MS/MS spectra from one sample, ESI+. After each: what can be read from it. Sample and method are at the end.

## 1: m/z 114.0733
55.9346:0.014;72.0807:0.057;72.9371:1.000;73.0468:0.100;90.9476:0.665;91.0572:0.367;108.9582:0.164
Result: No confident match or formula. Retention time: 7.0 min.

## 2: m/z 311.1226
84.0441:0.201 = C4H6NO+;102.0548:0.119 = C4H8NO2+ (piece *C(N)CCC(=O)O);136.0756:0.479 = C8H10NO+ tyrosine immonium;138.0665:0.085;165.0543:0.188 = C9H9O3+ (piece *C(Cc1ccc(O)cc1)C(=O)O);182.0809:1.000 = C9H12NO3+;236.1397:0.087;247.1071:0.990 = C13H15N2O3+ (loss of CH2O2 + H2O);293.1132:0.646 = C14H17N2O5+ (loss of H2O);293.1481:0.052;
293.1604:0.063;311.1223:0.244 = precursor
Result: alpha-Glutamyl-Tyrosine, C14H18N2O6, [M+H]+, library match (level 2). SMILES N(=C(O)C(N)CCC(=O)O)C(Cc1ccc(O)cc1)C(=O)O. Class: Carboxylic acids and derivatives. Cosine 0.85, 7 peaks. Retention time: 7.0 min.

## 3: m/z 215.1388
55.0545:0.019 = C4H7+;70.0651:0.055 = C4H8N+ pyrrolinium (proline/pyrrolidine immonium);72.0808:0.456 = C4H10N+ valine immonium;74.0963:0.012;116.0705:1.000 = C5H10NO2+ (piece *N1CCCC1C(=O)O);169.0603:0.028;215.1388:0.218 = precursor
Result: Valylproline, C10H18N2O3, [M+H]+, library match (level 2). SMILES CC(C)C(N)C(=O)N1CCCC1C(=O)O. (Organic acids and derivatives > Carboxylic acids and derivatives). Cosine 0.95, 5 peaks. Retention time: 7.0 min.

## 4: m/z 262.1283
86.0965:0.030;92.0800:0.014;107.0129:0.013;118.0498:0.022;124.0390:0.033;128.1069:0.177 = C7H14NO+;142.0499:0.019;144.1009:0.017;146.1169:0.017;162.0921:0.013;
174.1123:0.199 = C8H16NO3+ (loss of C3H4O3);180.1010:0.019;188.0548:0.015;198.1121:0.097 = C10H16NO3+ (loss of CH2O2 + H2O);216.1228:1.000 = C10H18NO4+ (loss of CH2O2);226.1066:0.022;244.0845:0.019;244.0914:0.018;244.1173:0.120 = C11H18NO5+ (loss of H2O);244.1551:0.022;
262.1280:0.366 = precursor
Result: Ion C11H20NO6+, likely [M+H]+ of C11H19NO6; structure open. Likely class: Carboxylic acids and derivatives. Retention time: 7.0 min.

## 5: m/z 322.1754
71.0492:0.014 = C4H7O+;84.0807:0.119 = C5H10N+;85.0646:0.006;86.0962:0.014 = C5H12N+;88.0754:0.022 = C4H10NO+;95.9652:0.006;100.1194:0.006;102.0913:0.007;123.0551:0.053 = C6H7N2O+;130.0862:0.222 = C6H12NO2+;
136.0759:0.010 = C8H10NO+;144.1630:0.006;154.1223:0.023 = C9H16NO+;156.1383:0.008;200.1278:0.076 = C10H18NO3+;206.0918:0.018 = C10H12N3O2+;224.1019:0.015 = C10H14N3O3+ (loss of C6H10O);252.1329:0.016;265.1208:0.006;304.1331:0.006;
304.1655:0.006;322.1754:1.000 = precursor
Result: Formula only (level 4): C16H23N3O4, [M+H]+. Retention time: 7.0 min.

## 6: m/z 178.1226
58.0654:0.071 = C3H8N+;59.0732:0.008;88.0215:0.063;91.0542:0.014 = C7H7+ (loss of C4H9NO);119.0489:0.127 = C8H7O+ (loss of C3H9N);135.1047:0.012;161.0786:0.034;178.1224:1.000 = precursor
Result: Ion formula C11H16NO+; adduct and structure open. Retention time: 7.0 min.
Ranked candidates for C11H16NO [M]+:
- (3-formylphenyl)methyl-trimethylazanium, C[N+](C)(C)Cc1cccc(C=O)c1: 0.34
- (2-formylphenyl)methyl-trimethylazanium, C[N+](C)(C)Cc1ccccc1C=O: 0.27
- trimethyl(phenacyl)azanium, C[N+](C)(C)CC(=O)c1ccccc1: 0.16
- (4-formylphenyl)methyl-trimethylazanium, C[N+](C)(C)Cc1ccc(C=O)cc1: 0.04
- none of these: 0.19

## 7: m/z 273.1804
54.9048:0.010;56.8906:0.009;71.0490:0.023 = C4H7O+;80.0172:0.011;84.0807:0.159 = C5H10N+;111.0450:0.010;115.0945:0.010;130.0862:0.216 = C6H12NO2+;139.1229:0.041;140.1069:0.191 = C8H14NO+;
154.1219:0.011 = C9H16NO+;168.1017:0.012 = C9H14NO2+;185.1283:0.300 = C9H17N2O2+ (loss of C4H8O2);200.1282:0.029 = C10H18NO3+ (loss of C3H7NO);203.1387:0.431 = C9H19N2O3+ (loss of C4H6O);217.1543:0.017 = C10H21N2O3+ (loss of C3H4O);237.1592:0.020 = C13H21N2O2+ (loss of 2 H2O);255.1706:0.024 = C13H23N2O3+ (loss of H2O);273.1803:1.000 = precursor
Result: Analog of C4:0 N-Acyl Lysine (CCCC(=O)NCCCCC(N)C(=O)O); mass difference +56.0262, +C3H4O. That gives C13H24N2O4 ([M+H]+). Treat the relationship as a lead only. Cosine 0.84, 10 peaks. Retention time: 7.1 min.

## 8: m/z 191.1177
145.1418:0.022;148.0757:0.169 = C9H10NO+ (loss of C2H5N);154.9030:0.020;160.0756:1.000 = C10H10NO+ (loss of CH5N);167.9769:0.054;191.1178:0.122 = precursor
Result: Ion C11H15N2O+, likely [M+H]+ of C11H14N2O; structure open. Likely class: Indoles and derivatives. Retention time: 7.1 min.
Ranked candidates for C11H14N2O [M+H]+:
- alline, CN1CCC2(O)c3ccccc3NC12: 0.37
- N-Methylserotonin, CNCCc1c[nH]c2ccc(O)cc12: 0.11
- Norpsilocin, CNCCc1c[nH]c2cccc(O)c12: 0.06
- none of these: 0.46

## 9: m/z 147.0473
55.0181:0.012;55.0545:0.239 = C4H7+ (loss of C2H4O2S);55.9347:0.016;65.0057:0.065 = CH5OS+ (loss of C5H6O);91.0211:0.023;119.0524:1.000 = C5H11OS+ (loss of CO);123.9645:0.023;124.0149:0.035;128.9506:0.059;147.0472:0.215 = precursor
Result: Ion formula C6H11O2S+; adduct and structure open. Retention time: 7.1 min.

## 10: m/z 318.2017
55.0545:0.017;72.0807:0.656 = C4H10N+;84.0442:0.016;86.0963:0.165 = C5H12N+;120.0655:0.050 = C4H10NO3+;126.0548:0.055 = C6H8NO2+;148.0601:0.040 = C5H10NO4+;168.0654:0.037;171.1121:0.036;171.1490:1.000 = C9H19N2O+;
184.1372:0.014;199.1439:0.393 = C10H19N2O2+;201.1231:0.059 = C9H17N2O3+;205.0818:0.084 = C7H13N2O5+;219.1335:0.084 = C9H19N2O4+ (loss of C5H9NO);229.1165:0.015;257.1065:0.014;300.1921:0.060 = C14H26N3O4+ (loss of H2O)
Result: Ion C14H28N3O5+, likely [M+H]+ of C14H27N3O5; structure open. Retention time: 7.1 min.

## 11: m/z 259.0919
52.0134:0.042;84.0810:0.091 = C5H10N+;87.9061:0.053;92.0801:0.059;112.0332:0.055;125.8940:0.053;126.1277:0.368;134.0599:0.102 = C8H8NO+;146.0811:0.199 = C6H12NO3+;162.0552:0.092 = C9H8NO2+ (loss of CH7NO4);
164.0336:0.095 = C8H6NO3+ (loss of C2H9NO3);178.0493:0.237 = C9H8NO3+ (loss of CH7NO3);206.0447:1.000 = C10H8NO4+ (loss of 2 H2O + NH3);213.1597:0.125;224.0552:0.636 = C10H10NO5+ (loss of H2O + NH3);242.0657:0.872 = C10H12NO6+ (loss of NH3)
Result: Ion formula C10H15N2O6+; adduct and structure open. Retention time: 7.1 min.
Ranked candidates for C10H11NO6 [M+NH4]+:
- O=C(O)c1cccc(O)c1NC(CO)C(=O)O (in silico): 0.16
- none of these: 0.84

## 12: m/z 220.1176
84.0809:0.119 = C5H10N+;85.0648:0.259 = C5H9O+;89.0160:0.081;90.0549:0.252 = C3H8NO2+;100.0758:0.069 = C5H10NO+;102.0911:0.078 = C5H12NO+;156.1016:0.516 = C8H14NO2+ (loss of CH2O2 + H2O);174.1124:1.000 = C8H16NO3+ (loss of CH2O2);182.1807:0.092;184.0972:0.192 = C9H14NO3+ (loss of 2 H2O);
192.0654:0.162;202.0873:0.112;202.1073:0.884 = C9H16NO4+ (loss of H2O);220.1173:0.386 = precursor
Result: Ion C9H18NO5+, likely [M+H]+ of C9H17NO5; structure open. Likely class: Carboxylic acids and derivatives. Retention time: 7.1 min.

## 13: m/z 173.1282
72.0444:0.039 = C3H6NO+;72.0808:0.163 = C4H10N+;86.0963:0.078;87.0555:0.020;100.0217:0.014;100.0755:0.027;113.1070:0.079 = C6H13N2+ (loss of C2H4O2);114.0913:1.000 = C6H12NO+ (piece *CCCCNC(C)=O);122.0193:0.020;127.0500:0.047;
131.1178:0.784 = C6H15N2O+ (loss of C2H2O);131.9297:0.016;149.9404:0.045;150.0143:0.062;155.1182:0.017 = C8H15N2O+ (loss of H2O);156.1379:0.038;173.1281:0.259 = precursor
Result: Putatively N-(4-acetamidobutyl)acetamide (C8H16N2O2, [M+H]+): CC(=O)NCCCCNC(C)=O. Belongs to Organic acids and derivatives > Carboxylic acids and derivatives. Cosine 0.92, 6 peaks. Retention time: 7.1 min.

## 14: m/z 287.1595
70.0652:0.019;142.0862:1.000 = C7H12NO2+;144.1020:0.014;227.1387:0.170 = C11H19N2O3+ (loss of C2H4O2);269.1137:0.012;287.1599:0.597 = precursor
Result: Ion C13H23N2O5+, likely [M+H]+ of C13H22N2O5; structure open. Likely class: Carboxylic acids and derivatives. Retention time: 7.1 min.

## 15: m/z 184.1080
86.0966:0.008;87.0438:0.010;92.0807:0.011;98.0712:0.033 = C4H8N3+ (loss of C4H6O2);110.0597:0.009;124.0756:0.051 = C7H10NO+ (loss of CH4N2O);138.0549:0.141 = C7H8NO2+ (loss of CH6N2);138.0915:0.022;141.9786:0.020;156.0657:0.025;
156.1026:0.010;166.0500:0.024;166.0974:0.574 = C8H12N3O+ (loss of H2O);184.1084:1.000 = precursor
Result: Ion C8H14N3O2+, likely [M+H]+ of C8H13N3O2; structure open. Retention time: 7.1 min.

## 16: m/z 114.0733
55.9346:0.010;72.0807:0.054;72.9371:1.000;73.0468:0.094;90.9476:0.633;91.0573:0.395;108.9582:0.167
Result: No annotation. Retention time: 7.1 min.

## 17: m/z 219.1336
60.0446:0.743 = C2H6NO+;86.0963:0.458 = C5H12N+;87.0552:0.050 = C3H7N2O+;105.0658:0.016 = C3H9N2O2+;128.1069:0.038 = C7H14NO+ (loss of C2H5NO3);132.1018:1.000 = C6H14NO2+ (loss of C3H5NO2);155.1177:0.013 = C8H15N2O+ (loss of CH2O2 + H2O);173.1283:0.975 = C8H17N2O2+ (loss of CH2O2);201.1232:0.116 = C9H17N2O3+ (loss of H2O);219.1334:0.308 = precursor
Result: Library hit: Serylleucine; C9H18N2O4; [M+H]+; CC(C)CC(NC(=O)C(N)CO)C(=O)O. A positional isomer or stereoisomer could give the same spectrum. Compound class: Organic acids and derivatives > Carboxylic acids and derivatives. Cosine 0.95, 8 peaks. Retention time: 7.1 min.

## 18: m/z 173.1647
60.0446:0.040 = C2H6NO+;69.0699:0.027;71.0491:0.066 = C4H7O+;72.0808:0.015;86.0963:1.000 = C5H12N+ (loss of C4H9NO);87.0552:0.071 = C3H7N2O+ (loss of C6H14);88.0756:0.013;100.0756:0.075 = C5H10NO+ (loss of C4H11N);103.1229:0.106 = C5H15N2+ (loss of C4H6O);105.0659:0.016;
114.0913:0.081 = C6H12NO+ (loss of C3H9N);126.1008:0.012;127.1046:0.018;128.1069:0.109 = C7H14NO+ (loss of C2H7N);131.1178:0.062 = C6H15N2O+ (loss of C3H6);150.0143:0.021;156.1382:0.622 = C9H18NO+ (loss of NH3);173.1647:0.917 = precursor
Result: Ion C9H21N2O+, likely [M+H]+ of C9H20N2O; structure open. Likely class: Carboximidic acids and derivatives. Retention time: 7.1 min.
Ranked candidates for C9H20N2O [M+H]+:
- N-(5-aminopentyl)butanamide, CCCC(=O)NCCCCCN (in silico): 0.11
- N-(5-aminopentyl)-2-methylpropanamide, CC(C)C(=O)NCCCCCN: 0.05
- none of these: 0.84

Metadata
Species: Homo sapiens
Preparation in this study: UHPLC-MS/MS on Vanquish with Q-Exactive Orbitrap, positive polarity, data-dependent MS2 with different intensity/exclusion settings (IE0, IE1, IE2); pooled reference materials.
Run details: extract: lyophilized; method: LC-MS/MS positive, data-dependent MS2 setting IE0; treatment: omnivore diet; material: stool
Title: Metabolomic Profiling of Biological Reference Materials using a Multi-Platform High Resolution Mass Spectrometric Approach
Tags: Metabolomics, Biofluid
MassIVE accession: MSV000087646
